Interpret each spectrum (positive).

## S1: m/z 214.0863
128.0495 2
130.0653 3
143.0781 4
144.0818 8
154.0647 37 C11H8N+ (C2H4O2 lost)
155.0683 8
167.0732 31 C12H9N+•
168.0803 100 C12H10N+ (CH2O2 lost)
169.0861 17
170.0969 3
172.0732 3
196.0767 4
Interpretation: Likely formula C13H11NO2 ([M+H]+, ion C13H12NO2+). Estimated probability 0.95. It comes off at 176 s.
Structure candidates for C13H11NO2 [M+H]+, most likely first: 5-(1H-indol-3-yl)penta-2,4-dienoic acid, O=C(O)C=CC=Cc1c[nH]c2ccccc12: 7%; 2-(3H-pyrrolo[1,2-a]indol-3-yl)acetic acid, O=C(O)CC1C=Cn2c1cc1ccccc12: 5%; none of these: 88%

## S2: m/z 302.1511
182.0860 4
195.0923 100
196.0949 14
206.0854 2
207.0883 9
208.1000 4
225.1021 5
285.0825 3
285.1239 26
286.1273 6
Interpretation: No annotation. It comes off at 184 s.

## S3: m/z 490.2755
198.1133 22
212.1285 31 C11H18NO3+
216.1237 97 C10H18NO4+
217.1285 12
229.1537 19 C11H21N2O3+
230.1385 100 C11H20NO4+
231.1440 11
234.1349 19
248.1491 21 C11H22NO5+
263.1747 19 C15H23N2O2+
309.1813 11 C16H25N2O4+ (C6H15NO5 lost)
311.1952 13 C16H27N2O4+ (C6H13NO5 lost)
327.0753 12
406.2356 36
407.2354 11
454.2555 53 C22H36N3O7+ (2 H2O lost)
455.2603 14
472.2657 15 C22H38N3O8+ (H2O lost)
Interpretation: Likely formula C22H39N3O9 ([M+H]+, ion C22H40N3O9+). Class: Carboxylic acids and derivatives. Estimated probability 0.93. It comes off at 200 s.

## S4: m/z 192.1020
84.9599 2
106.0650 10 C7H8N+ (C4H6O2 lost)
107.0482 5 C7H7O+ (C4H7NO lost)
107.0719 11 C7H9N+•
108.0804 20 C7H10N+ (C4H4O2 lost)
120.0817 1
121.0875 2
131.0732 1
132.0781 3
134.0604 35 C8H8NO+ (C3H6O lost)
135.0440 6 C8H7O2+ (C3H7N lost)
148.0755 2
149.0834 26 C9H11NO+•
150.0912 56 C9H12NO+ (C2H2O lost)
151.0960 7
174.0931 5
181.0752 5
192.1021 100 C11H14NO2+ precursor
Interpretation: Ion formula C11H14NO2+; adduct and structure open. Class: Pyridines and derivatives. Estimated probability 1.00. It comes off at 201 s.

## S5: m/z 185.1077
115.0537 17 C9H7+ (C3H6N2 lost)
117.0695 5 C9H9+ (C3H4N2 lost)
128.0585 3
130.0678 3
141.0689 4 C11H9+ (CH4N2 lost)
142.0667 12
143.0732 21 C10H9N+•
144.0806 97 C10H10N+ (C2H3N lost)
145.0833 13
155.0600 7 C10H7N2+ (C2H6 lost)
158.0967 4 C11H12N+ (HCN lost)
167.0741 18
168.0812 27 C12H10N+ (NH3 lost)
169.0767 14 C11H9N2+ (CH4 lost)
170.0842 17 C11H10N2+•
171.0879 3
183.0910 23
185.1073 100 C12H13N2+ precursor
Interpretation: Ion formula C12H13N2+; adduct and structure open. Class: Harmala alkaloids. Estimated probability 1.00. It comes off at 207 s.

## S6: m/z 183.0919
115.0539 27 C9H7+ (C3H4N2 lost)
116.0563 2
129.0698 1 C10H9+ (C2H2N2 lost)
140.0485 1
141.0567 1
142.0650 9 C10H8N+ (C2H3N lost)
143.0699 1
144.0806 3 C10H10N+ (C2HN lost)
154.0653 1
155.0708 1
156.0805 2 C11H10N+ (HCN lost)
166.0656 1
167.0629 1
168.0681 8 C11H8N2+•
169.0726 2
181.0764 1
183.0918 100 C12H11N2+ precursor
Interpretation: Ion formula C12H11N2+; adduct and structure open. Class: Harmala alkaloids. Estimated probability 1.00. It comes off at 209 s.

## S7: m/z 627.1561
303.0505 100 C15H11O7+
304.0534 15
305.0546 3
465.1034 12 C21H21O12+ (C6H10O5 lost)
466.1087 3
542.0112 3
623.0314 3
624.0338 29
625.0356 4
Interpretation: Ion formula C27H31O17+; adduct and structure open. Class: Flavonoids. Estimated probability 0.99. It comes off at 209 s.
Structure candidates, most likely first: Delphinidin 3,5-diglucoside, OCC1OC(Oc2cc3c(OC4OC(CO)C(O)C(O)C4O)cc(O)cc3[o+]c2-c2cc(O)c(O)c(O)c2)C(O)C(O)C1O as [M]+: 18%; q-Gal-glu, O=c1c(OC2OC(CO)C(O)C(O)C2O)c(-c2ccc(O)c(O)c2)oc2cc(OC3OC(CO)C(O)C(O)C3O)cc(O)c12 as [M+H]+: 8%; none of these: 74%

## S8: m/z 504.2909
164.1069 8 C10H14NO+
194.1175 12 C11H16NO2+
212.1288 30 C11H18NO3+
229.1555 24 C11H21N2O3+
230.1394 100 C11H20NO4+
231.1422 16
232.1178 8 C10H18NO5+
248.1508 18 C14H20N2O2+•
261.1577 9
277.1910 16 C16H25N2O2+
309.1826 19
355.1874 11 C20H25N3O3+•
420.2502 35 C22H34N3O5+ (CH8O4 lost)
421.2545 13
422.2673 9
450.2599 9 C23H36N3O6+ (3 H2O lost)
468.2716 41 C23H38N3O7+ (2 H2O lost)
469.2704 13
Interpretation: Likely formula C23H41N3O9 ([M+H]+, ion C23H42N3O9+). Class: Carboxylic acids and derivatives. Estimated probability 0.95. It comes off at 210 s.

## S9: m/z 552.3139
86.0960 28 C5H12N+
110.0707 14 C5H8N3+
114.0529 4
143.1188 9
156.0776 100
157.0777 8
171.0783 8
229.0893 11
247.1326 7 C15H19O3+
251.1476 5
256.1642 17 C10H20N6O2+•
257.1685 4
269.1619 32 C14H23NO4+•
270.1637 6
284.1620 26 C14H18N7+
397.2452 5 C19H33N4O5+ (C6H9N3O2 lost)
439.2707 3
552.3135 31 C25H42N7O7+ precursor
Interpretation: Likely formula C25H41N7O7 ([M+H]+, ion C25H42N7O7+). Class: Polypeptides. Estimated probability 0.96. It comes off at 212 s.

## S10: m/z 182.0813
80.0493 11 C5H6N+ (C4H6O3 lost)
93.0576 4
97.9681 3
106.0659 3
108.0451 8 C6H6NO+ (C3H6O2 lost)
108.0804 7 C7H10N+ (C2H2O3 lost)
118.0650 24 C8H8N+ (CH2O2 + H2O lost)
119.0712 4
131.9743 3
136.0761 100 C8H10NO+ (CH2O2 lost)
137.0792 8
138.0648 4
174.9879 3
Interpretation: Likely formula C9H11NO3 ([M+H]+, ion C9H12NO3+). Estimated probability 0.93. It comes off at 218 s.
Structure candidates for C9H11NO3 [M+H]+, most likely first: 4-(2-Formyl-1H-pyrrol-1-yl)butanoic acid, O=Cc1cccn1CCCC(=O)O: 8%; 4-(3-formylpyrrol-1-yl)butanoic acid, O=Cc1ccn(CCCC(=O)O)c1: 3%; none of these: 89%

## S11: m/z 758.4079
169.0974 7 C8H13N2O2+
171.1485 5 C9H19N2O+
199.1443 12 C10H19N2O2+
217.1336 13 C13H17N2O+
245.1138 100
246.1170 11
270.1812 9 C13H24N3O3+
296.1615 4 C15H18N7+
316.1663 8
367.2342 5 C18H31N4O4+
392.1835 8 C20H22N7O2+
486.3079 4
489.2343 41 C24H33N4O7+
490.2375 11
514.3046 10
560.2714 14 C27H38N5O8+ (C10H18N2O2 lost)
561.2747 4
758.4077 16 C37H56N7O10+ precursor
Interpretation: Likely formula C37H55N7O10 ([M+H]+, ion C37H56N7O10+). Class: Carboxylic acids and derivatives. Estimated probability 0.97. It comes off at 229 s.
Structure candidates for C37H55N7O10 [M+H]+, most likely first: CC(NC(=O)C(NC(=O)C(N)C(C)C)C(C)C)C(=O)N1CCCC1C(=O)NC(Cc1ccccc1)C(=O)N1CCCC1C(=O)NC(CCC(=O)O)C(=O)O (in silico): 12%; none of these: 88%

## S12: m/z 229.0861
91.0538 35 C7H7+ (C7H6O3 lost)
95.0501 9
107.0491 100 C7H7O+ (C7H6O2 lost)
119.0486 15 C8H7O+ (C6H6O2 lost)
120.0563 20 C8H8O+•
135.0438 39 C8H7O2+ (C6H6O lost)
136.0506 19
153.0703 23 C12H9+ (C2H4O3 lost)
155.0597 13
155.0852 23 C12H11+ (C2H2O3 lost)
165.0704 69 C13H9+ (CH2O2 + H2O lost)
166.0740 9
168.0561 10
181.0623 12
183.0800 15 C13H11O+ (CH2O2 lost)
193.0720 9
211.0739 10
229.0874 13 C14H13O3+ precursor
Interpretation: Likely formula C14H12O3 ([M+H]+, ion C14H13O3+). Class: Stilbenes. Estimated probability 0.99. It comes off at 237 s.
Structure candidates for C14H12O3 [M+H]+, most likely first: Resveratrol, Oc1ccc(C=Cc2cc(O)cc(O)c2)cc1: 29%; 3-[(E)-2-(3-hydroxyphenyl)ethenyl]benzene-1,2-diol, Oc1cccc(C=Cc2cccc(O)c2O)c1: 8%; 4-[(E)-2-(4-hydroxyphenyl)ethenyl]benzene-1,2-diol, Oc1ccc(C=Cc2ccc(O)c(O)c2)cc1: 7%; none of these: 56%

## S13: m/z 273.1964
81.0698 3
103.0540 33 C8H7+ (C9H18N2O lost)
104.0585 3
105.0449 2
131.0495 100 C9H7O+ (C8H18N2 lost)
132.0532 8
143.1541 26 C8H19N2+ (C9H6O lost)
144.1615 3
188.1057 3
229.0892 3
245.0644 3
Interpretation: Formula only (level 4): C17H24N2O, [M+H]+. It comes off at 238 s.

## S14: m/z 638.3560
70.0651 9 C4H8N+
86.0953 4
136.0757 26 C8H10NO+
137.0800 4
185.1398 2
185.1646 24 C10H21N2O+
186.1675 3
213.1600 14 C11H21N2O2+
214.1648 4
233.1268 6
261.1266 4 C19H17O+
263.1394 100 C14H19N2O3+
264.1411 21
376.2236 5 C20H30N3O4+
426.2012 20 C23H28N3O5+
427.2074 7
602.0298 5
622.0182 3
Interpretation: Likely formula C34H47N5O7 ([M+H]+, ion C34H48N5O7+). Class: Polypeptides. Estimated probability 0.90. It comes off at 250 s.

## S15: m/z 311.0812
92.0494 23 C6H6N+
108.0442 38 C6H6NO+
109.0472 2
110.0598 3
125.0582 3
127.0500 3
141.0535 4
154.0611 11 C6H8N3O2+ (C6H7NO2S lost)
155.0688 8
156.0115 39 C6H6NO2S+ (C6H9N3O2 lost)
156.0769 100 C6H10N3O2+ (C6H5NO2S lost)
157.0142 3
157.0796 6
173.0585 8
218.0232 7 C6H8N3O4S+ (C6H7N lost)
230.0798 5
245.1035 11 C12H13N4O2+ (H2O2S lost)
311.0812 17 C12H15N4O4S+ precursor
Interpretation: Ion formula C12H15N4O4S+; adduct and structure open. Class: Benzene and substituted derivatives. Estimated probability 1.00. It comes off at 254 s.

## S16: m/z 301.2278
103.0540 26 C8H7+ (C11H22N2O lost)
131.0490 100 C9H7O+ (C10H22N2 lost)
132.0523 9
171.1858 25 C10H23N2+ (C9H6O lost)
172.1891 3
216.1381 3
Interpretation: Likely formula C19H28N2O ([M+H]+, ion C19H29N2O+). Class: Cinnamic acids and derivatives. Estimated probability 0.96. It comes off at 257 s.
Structure candidates for C19H28N2O [M+H]+, most likely first: CC(C)C1CN(C(=O)C=Cc2ccccc2)C(C(C)C)CN1 (in silico): 14%; none of these: 86%

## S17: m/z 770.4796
171.1492 4
197.1264 3
199.1456 11
217.1337 3
245.1275 7 C14H17N2O2+
279.1734 4
298.2130 3
342.1794 5
360.1934 5 C20H22N7+
376.2227 16
377.2257 3
395.2645 4
473.2759 100 C25H37N4O5+
474.2788 35
475.2793 6
572.3391 4 C25H46N7O8+ (C15H18 lost)
573.3445 3
770.4845 7 C40H64N7O8+ precursor
Interpretation: Likely formula C40H63N7O8 ([M+H]+, ion C40H64N7O8+). Class: Polypeptides. Estimated probability 0.96. It comes off at 270 s.
Structure candidates for C40H63N7O8 [M+H]+, most likely first: CC(C)CC(NC(=O)C(Cc1ccccc1)NC(=O)C1CCCN1C(=O)C1CCCN1C(=O)C(NC(=O)C(NC(=O)C(N)C(C)C)C(C)C)C(C)C)C(=O)O (in silico): 15%; none of these: 85%

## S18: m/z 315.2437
103.0540 17 C8H7+
131.0493 100 C9H7O+ (C11H24N2 lost)
132.0548 6
149.0584 3
185.2018 21 C11H25N2+ (C9H6O lost)
186.2045 2
315.2428 2 C20H31N2O+ precursor
Interpretation: Level 4: C20H30N2O | [M+H]+. It comes off at 274 s.

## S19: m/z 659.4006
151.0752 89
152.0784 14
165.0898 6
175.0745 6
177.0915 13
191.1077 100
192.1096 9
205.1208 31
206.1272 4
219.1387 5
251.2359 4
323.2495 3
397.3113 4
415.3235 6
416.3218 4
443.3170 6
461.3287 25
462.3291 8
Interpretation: Unassigned. It comes off at 282 s.

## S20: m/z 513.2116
120.0818 4
131.0495 21 C9H7O+
145.0761 16 C9H9N2+
146.0606 3
205.0964 3
233.1069 7 C16H13N2+
261.1028 19 C17H13N2O+
262.1051 9
263.1165 7
275.1182 100 C18H15N2O+
276.1224 21
277.1214 4
330.1223 5 C20H16N3O2+ (C9H13NO3 lost)
386.1353 3
477.1920 7 C29H25N4O3+ (2 H2O lost)
495.2050 25
496.2077 11
511.2716 3
Interpretation: Likely formula C29H28N4O5 ([M+H]+, ion C29H29N4O5+). Class: Carboxylic acids and derivatives. Estimated probability 0.98. It comes off at 287 s.

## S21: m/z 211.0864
84.9603 4
115.0564 5
141.0571 4
166.0639 5
167.0620 16
168.0626 5
169.0755 100 C11H9N2+ (C2H2O lost)
170.0780 11
185.0677 9
192.0691 7
193.0765 64 C13H9N2+ (H2O lost)
194.0773 5
211.0862 80 C13H11N2O+ precursor
Interpretation: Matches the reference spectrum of 1-acetyl beta carboline. Formula C13H10N2O, ion [M+H]+, structure CC(=O)c1nccc2c1[nH]c1ccccc12. (Alkaloids and derivatives / Harmala alkaloids). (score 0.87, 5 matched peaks). It comes off at 306 s.

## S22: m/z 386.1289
106.0653 10 C7H8N+
108.0444 11 C6H6NO+
125.0601 4 C7H9O2+
156.0096 8
202.1011 4
215.0921 10 C11H11N4O+ (C7H9NO2S lost)
229.1087 100 C12H13N4O+ (C6H7NO2S lost)
230.1151 50 C12H14N4O+•
231.1229 44 C12H15N4O+ (C6H5NO2S lost)
232.1277 5
245.1003 4
293.0737 8 C17H13N2OS+ (CH7N3O2 lost)
305.1293 4
311.0877 4
320.1460 10
386.1268 63 C18H20N5O3S+ precursor
Interpretation: Likely formula C18H19N5O3S ([M+H]+, ion C18H20N5O3S+). Class: Benzene and substituted derivatives. Estimated probability 0.99. It comes off at 338 s.
Structure candidates for C18H19N5O3S [M+H]+, most likely first: Nc1ccc(S(=O)(=O)Nc2nc3ccccc3nc2N2CCOCC2)cc1: 11%; none of these: 89%

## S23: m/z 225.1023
167.0607 7 C11H7N2+ (C3H6O lost)
168.0667 8
169.0762 60 C11H9N2+ (C3H4O lost)
170.0793 6
180.0798 5 C13H10N+ (CH3NO lost)
205.0762 8
206.0323 2
206.0839 96 C14H10N2+•
207.0911 100 C14H11N2+ (H2O lost)
208.0951 12
225.1022 80 C14H13N2O+ precursor
Interpretation: Ion formula C14H13N2O+; adduct and structure open. Estimated probability 1.00. It comes off at 342 s.

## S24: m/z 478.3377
86.0594 8 C4H8NO+
97.0305 10
140.0706 8 C7H10NO2+
186.0753 17 C8H12NO4+
188.0928 9
204.0871 27 C8H14NO5+
206.1024 100 C8H16NO5+
207.1060 11
298.2732 9 C18H36NO2+ (C6H12O6 lost)
322.2733 16
340.2843 21 C20H38NO3+ (C4H10O5 lost)
382.2972 8
424.3065 18 C24H42NO5+ (3 H2O lost)
442.3160 37 C24H44NO6+ (2 H2O lost)
443.3216 15
460.3269 69 C24H46NO7+ (H2O lost)
461.3317 26
478.3383 24 C24H48NO8+ precursor
Interpretation: Likely formula C24H47NO8 ([M+H]+, ion C24H48NO8+). Estimated probability 0.93. It comes off at 347 s.

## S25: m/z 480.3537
126.0551 9 C6H8NO2+
144.0661 11 C6H10NO3+
186.0763 13 C8H12NO4+
188.0907 10 C8H14NO4+
204.0866 27 C8H14NO5+
206.1023 100 C8H16NO5+
207.1062 15
282.2789 11 C18H36NO+ (C6H14O7 lost)
300.2874 11
324.2917 23
342.3007 31 C20H40NO3+ (C4H10O5 lost)
384.3075 15
426.3233 17
444.3315 43 C24H46NO6+ (2 H2O lost)
445.3329 12
462.3431 86 C24H48NO7+ (H2O lost)
463.3469 23
480.3536 19 C24H50NO8+ precursor
Interpretation: Likely formula C24H49NO8 ([M+H]+, ion C24H50NO8+). Estimated probability 0.96. It comes off at 359 s.

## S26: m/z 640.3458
106.0639 7
122.0610 12
140.0704 10 C7H10NO2+
152.0700 21 C8H10NO2+
170.0824 10
188.0918 57 C8H14NO4+
189.0956 8
206.1032 14
220.0354 8
294.0748 10 C17H12NO4+
337.2743 100 C21H37O3+
338.2787 26
538.2924 16 C28H45NO7P+ (CH10O5 lost)
556.3051 49
557.3045 13
586.3136 9 C29H49NO9P+ (3 H2O lost)
604.3211 9
605.3231 6
Interpretation: Likely formula C29H54NO12P ([M+H]+, ion C29H55NO12P+). Class: Glycerophospholipids. Estimated probability 0.98. It comes off at 381 s.
Structure candidates for C29H54NO12P [M+H]+, most likely first: CCCCCC=CCC=CCCCCCCCC(=O)OCC(O)COP(=O)(O)OCCNCC1(O)OCC(O)C(O)C1O: 44%; CCCCCC=CCC=CCCCCCCCC(=O)OC(CO)COP(=O)(O)OCCNCC1(O)OCC(O)C(O)C1O: 27%; Hexosyl LPE 18:2, CCCCCC=CCC=CCCCCCCCC(=O)OC(CO)COP(=O)(O)OCCNC1OC(CO)C(O)C(O)C1O: 6%; none of these: 23%

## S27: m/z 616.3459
122.0604 7 C7H8NO+
134.0604 7 C8H8NO+
140.0701 11 C7H10NO2+
152.0706 14 C8H10NO2+
170.0814 7 C8H12NO3+
188.0918 44 C8H14NO4+
189.0945 6
206.1022 11 C8H16NO5+
220.0381 8
294.0729 6 C10H17NO7P+
313.2739 100 C19H37O3+
314.2773 22
514.2935 12 C26H45NO7P+ (CH10O5 lost)
532.3019 30 C26H47NO8P+ (CH8O4 lost)
533.3090 9 C23H50O11P+ (C4H5NO lost)
540.0079 12
558.0126 6
562.3123 7 C27H49NO9P+ (3 H2O lost)
Interpretation: Likely formula C27H54NO12P ([M+H]+, ion C27H55NO12P+). Class: Glycerophospholipids. Estimated probability 0.91. It comes off at 393 s.
Structure candidates for C27H54NO12P [M+H]+, most likely first: CCCCCCCCCCCCCCCC(=O)OCC(O)COP(=O)(O)OCCNCC1(O)OCC(O)C(O)C1O: 41%; CCCCCCCCCCCCCCCC(=O)OC(CO)COP(=O)(O)OCCNCC1(O)OCC(O)C(O)C1O: 13%; none of these: 46%

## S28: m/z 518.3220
86.0964 2 C5H12N+
104.1068 37 C5H14NO+
146.9817 21 C2H5NaO4P+
164.9903 3
184.0735 2
313.2735 21 C19H37O3+
314.2808 3
335.1862 4
353.2065 3
359.1891 4
459.1478 2
459.2486 100 C21H41NaO7P+ (C3H9N lost)
460.2514 24
461.2594 7
478.3350 4
515.2606 3
516.2629 3
518.3239 17 C24H50NNaO7P+ precursor
Interpretation: Tentative: LPC 16:0 (C24H50NO7P, [M+Na]+). Compound class: lysophosphatidylcholine. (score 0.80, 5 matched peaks). It comes off at 404 s.

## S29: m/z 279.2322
67.0545 26 C5H7+
79.0532 30
81.0698 94 C6H9+ (C12H22O2 lost)
82.0733 12
93.0701 19 C7H9+ (C11H22O2 lost)
95.0850 100 C7H11+ (C11H20O2 lost)
96.0899 12
107.0846 20 C8H11+ (C10H20O2 lost)
109.1026 21
117.0688 11 C9H9+ (C9H22O2 lost)
121.1008 11 C9H13+ (C9H18O2 lost)
123.1157 9 C9H15+ (C9H16O2 lost)
131.0852 23 C10H11+ (C8H20O2 lost)
135.1151 21
149.1314 13 C11H17+ (C7H14O2 lost)
159.1182 27
173.1324 11
279.2336 9 C18H31O2+ precursor
Interpretation: Ion formula C18H31O2+; adduct and structure open. This ion alone may not settle the call. Estimated probability 0.91. It comes off at 409 s.

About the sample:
Source given for the study: food metagenome
Acquired on: maXis
Study design: Untargeted LC-MS/MS metabolomics of simple and complex foods extracted in ethanol, part of a global food survey (plate 1). Samples were run at different dilutions alongside solvent blanks and standard mixes.
Preparation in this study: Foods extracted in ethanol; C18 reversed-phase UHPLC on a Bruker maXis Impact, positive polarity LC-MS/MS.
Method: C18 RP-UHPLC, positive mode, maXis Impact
Material: food
Dose: 10x dilution
Extract: ethanol
Dataset: FOOD Project - Plate 1
Keywords: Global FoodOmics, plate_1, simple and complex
